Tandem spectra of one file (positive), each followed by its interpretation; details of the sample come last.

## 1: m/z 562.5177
135.1134 (4), 236.2361 (6, C16H30N+), 252.2653 (9), 262.2493 (5), 264.2663 (100), 265.2689 (19), 282.2764 (13)
Annotation: [M+H]+ of Cer 18:1;O2/18:2, C36H67NO3 (rule-based lipid annotation). Eluted at 692 s.

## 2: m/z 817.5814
337.2501 (4), 355.2611 (100, C24H35O2+), 356.2645 (24), 371.2558 (4), 373.2719 (77, C24H37O3+), 374.2748 (19)
Annotation: Ion formula C48H81O10+; adduct and structure open. Class: Steroids and steroid derivatives. Estimated probability 1.00. Eluted at 328 s.

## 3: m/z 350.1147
77.0364 (3), 91.0493 (5, C2H7N2O2+), 95.0361 (3), 105.0634 (3), 106.0618 (4), 109.0223 (3), 114.0329 (67), 115.0378 (11), 116.0314 (3), 125.0552 (4), 142.0238 (4), 147.0353 (4), 149.0625 (4, C6H13O2S+), 160.0385 (100, C9H6NO2+), 161.0422 (8), 173.0715 (4), 190.0775 (4), 191.0802 (8, C10H11N2O2+), 207.1016 (4, C12H15O3+), 245.1027 (4), 249.1125 (3)
Annotation: C16H20N3O4S+; most likely C16H19N3O4S as [M+H]+. No structure assigned. Estimated probability 0.93. Eluted at 215 s.
Structure candidates for C16H19N3O4S [M+H]+, most likely first: 30% Ampicillin, CC1(C)SC2C(NC(=O)C(N)c3ccccc3)C(=O)N2C1C(=O)O; 13% CC1(C)SC(C2NC(=O)C(c3ccccc3)NC2=O)NC1C(=O)O; 57% none of these

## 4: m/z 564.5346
252.2662 (12), 264.2663 (100), 265.2695 (20), 282.2769 (17, C18H36NO+), 283.2771 (4)
Annotation: Head-group and chain ions give ceramide: Cer 18:1;O2/18:1, C36H69NO3, [M+H]+. Double-bond positions are not determined. Eluted at 752 s.

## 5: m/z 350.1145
87.0209 (6), 114.0332 (100), 115.0368 (9), 116.0273 (5, C3H6N3S+), 120.0780 (3), 142.0275 (11), 160.0394 (82, C9H6NO2+), 161.0414 (4), 162.0332 (6), 191.0791 (8)
Annotation: C16H20N3O4S+; most likely C16H19N3O4S as [M+H]+. No structure assigned. Estimated probability 0.93. Eluted at 217 s.
Structure candidates for C16H19N3O4S [M+H]+, most likely first: 30% Ampicillin, CC1(C)SC2C(NC(=O)C(N)c3ccccc3)C(=O)N2C1C(=O)O; 13% CC1(C)SC(C2NC(=O)C(c3ccccc3)NC2=O)NC1C(=O)O; 57% none of these

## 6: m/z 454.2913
83.0800 (5), 95.0825 (4), 98.9805 (7), 124.0104 (5), 155.0094 (5, C3H8O5P+), 159.1154 (3), 173.0182 (5), 239.2327 (3), 282.2774 (29, C18H36NO+), 283.2839 (4), 313.2720 (100, C19H37O3+), 314.2748 (15)
Annotation: LPE 16:0, C21H44NO7P, [M+H]+; lysophosphatidylethanolamine by its class-specific fragments. Eluted at 399 s.

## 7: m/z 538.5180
252.2650 (13), 264.2664 (100, C18H34N+), 265.2690 (18), 282.2768 (16)
Annotation: Cer 18:1;O2/16:0, C34H67NO3, [M+H]+; ceramide by its class-specific fragments. Eluted at 743 s.

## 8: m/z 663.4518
327.2237 (3), 365.1270 (4), 383.1408 (5, C22H24O4P+), 439.1998 (27, C26H32O4P+), 440.2026 (10), 495.2641 (100, C30H40O4P+), 496.2687 (34), 497.2710 (3), 551.3286 (73, C34H48O4P+), 552.3267 (25), 553.3347 (6), 597.4827 (4), 598.4911 (4), 607.3884 (43, C38H56O4P+), 608.3886 (18), 609.3959 (3), 661.5399 (4), 661.5801 (3), 663.4551 (14, C42H64O4P+ precursor)
Annotation: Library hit: Tris(2,4-di-tert-butylphenyl)phosphate; C42H63O4P; [M+H]+; CC(C)(C)c1ccc(OP(=O)(Oc2ccc(C(C)(C)C)cc2C(C)(C)C)Oc2ccc(C(C)(C)C)cc2C(C)(C)C)c(C(C)(C)C)c1. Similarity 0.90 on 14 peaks. Eluted at 755 s.

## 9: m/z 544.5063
95.1169 (6), 159.0821 (8), 165.0944 (6), 189.0847 (8), 217.1193 (4), 226.9496 (7), 235.1294 (10), 242.2855 (5), 252.2617 (14), 257.1491 (5), 260.1254 (6), 261.1851 (5, C17H25O2+), 262.2501 (9), 263.2647 (4), 264.2666 (100, C18H34N+), 265.2701 (22), 271.1686 (5), 282.2740 (16), 283.2645 (4), 284.2657 (6), 337.1027 (11), 526.4849 (7)
Annotation: Fragments are those of a ceramide. Mass fits Cer 18:1;O2/18:2, C36H67NO3, as [M+H-H2O]+. Eluted at 690 s.

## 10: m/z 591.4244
135.1155 (4, C10H15+), 159.1111 (4), 175.1111 (3), 211.1458 (4), 365.1343 (3), 393.3504 (21, C29H45+), 394.3541 (5), 411.3598 (100, C29H47O+), 412.3669 (28, C29H48O+•), 413.3663 (4), 429.3684 (5), 589.4292 (12)
Annotation: C35H59O7+; most likely C35H58O7 as [M+H]+. No structure assigned. Estimated probability 0.91. Eluted at 492 s.
Structure candidates for C35H58O7 [M+H]+, most likely first: 47% CCC(CCC(C)C1CCC2C3C(=O)C=C4CC(OC5OC(CO)C(O)C(O)C5O)CCC4(C)C3CCC12C)C(C)C; 53% none of these

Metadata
Organism or sample type: Homo sapiens
Acquired on: maXis
Study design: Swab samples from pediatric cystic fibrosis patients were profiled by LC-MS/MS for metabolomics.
Clinical group: pediatric cystic fibrosis
Method: maXis LC-MS/MS
Project: Pediatric CF samples
